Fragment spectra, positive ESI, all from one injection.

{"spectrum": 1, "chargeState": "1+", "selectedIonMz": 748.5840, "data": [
  {"moz": 748.5837, "rel": 1000, "ion": "C41H83NO8P+ precursor"},
  {"moz": 184.0737, "rel": 191, "ion": "C5H15NO4P+"},
  {"moz": 414.2714, "rel": 33},
  {"moz": 731.3661, "rel": 29},
  {"moz": 655.2545, "rel": 25},
  {"moz": 391.2851, "rel": 25, "ion": "C24H39O4+"},
  {"moz": 686.8288, "rel": 23},
  {"moz": 645.0519, "rel": 19},
  {"moz": 358.3306, "rel": 18, "ion": "C21H44NO3+"},
  {"moz": 686.7657, "rel": 17},
  {"moz": 341.0963, "rel": 15},
  {"moz": 731.5024, "rel": 12},
  {"moz": 731.6219, "rel": 12},
  {"moz": 686.8576, "rel": 11},
  {"moz": 608.7035, "rel": 11},
  {"moz": 143.1542, "rel": 10},
  {"moz": 668.8018, "rel": 8},
  {"moz": 600.7709, "rel": 8},
  {"moz": 582.9199, "rel": 8},
  {"moz": 274.2879, "rel": 7},
  {"moz": 397.2862, "rel": 6},
  {"moz": 358.2411, "rel": 6}
]}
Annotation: [M+H]+ of PC 33:0, C41H82NO8P (rule-based lipid annotation). Sum composition; the individual chains are not resolved. tR 412 s.

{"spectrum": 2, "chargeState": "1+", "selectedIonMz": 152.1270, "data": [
  {"moz": 135.1023, "rel": 1000, "ion": "C6H15O3+ (loss of NH3)"},
  {"moz": 73.0670, "rel": 371},
  {"moz": 89.0611, "rel": 185},
  {"moz": 152.1281, "rel": 93, "ion": "C6H18NO3+ precursor"},
  {"moz": 117.0916, "rel": 68, "ion": "C6H13O2+ (loss of H2O + NH3)"}
]}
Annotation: Composition C6H18NO3+; not identified further. tR 456 s.
Structure candidates for C6H14O3 [M+NH4]+, most likely first: 0.12 2-(2-Ethoxyethoxy)ethanol, CCOCCOCCO; 0.88 none of these

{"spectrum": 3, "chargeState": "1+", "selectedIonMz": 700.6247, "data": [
  {"moz": 683.5994, "rel": 1000, "ion": "C42H83O4S+ (loss of NH3)"},
  {"moz": 700.6263, "rel": 577, "ion": "C42H86NO4S+ precursor"},
  {"moz": 413.3082, "rel": 309},
  {"moz": 602.5176, "rel": 279, "ion": "C35H72NO4S+ (loss of C7H14)"},
  {"moz": 580.5370, "rel": 200},
  {"moz": 143.0159, "rel": 171, "ion": "C6H7O2S+"},
  {"moz": 431.3174, "rel": 22},
  {"moz": 161.0262, "rel": 22}
]}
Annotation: Composition C42H86NO4S+; not identified further. tR 599 s.

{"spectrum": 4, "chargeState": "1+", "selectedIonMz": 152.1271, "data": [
  {"moz": 135.1023, "rel": 1000, "ion": "C6H15O3+ (loss of NH3)"},
  {"moz": 73.0670, "rel": 377},
  {"moz": 89.0614, "rel": 169},
  {"moz": 152.1283, "rel": 94, "ion": "C6H18NO3+ precursor"},
  {"moz": 117.0915, "rel": 66, "ion": "C6H13O2+ (loss of H2O + NH3)"}
]}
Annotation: Composition C6H18NO3+; not identified further. tR 1101 s.
Structure candidates for C6H14O3 [M+NH4]+, most likely first: 0.12 2-(2-Ethoxyethoxy)ethanol, CCOCCOCCO; 0.88 none of these

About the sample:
This injection: material: lipid standards; method: reversed-phase LC-MS, positive mode, QTOF; run type: standard
Title: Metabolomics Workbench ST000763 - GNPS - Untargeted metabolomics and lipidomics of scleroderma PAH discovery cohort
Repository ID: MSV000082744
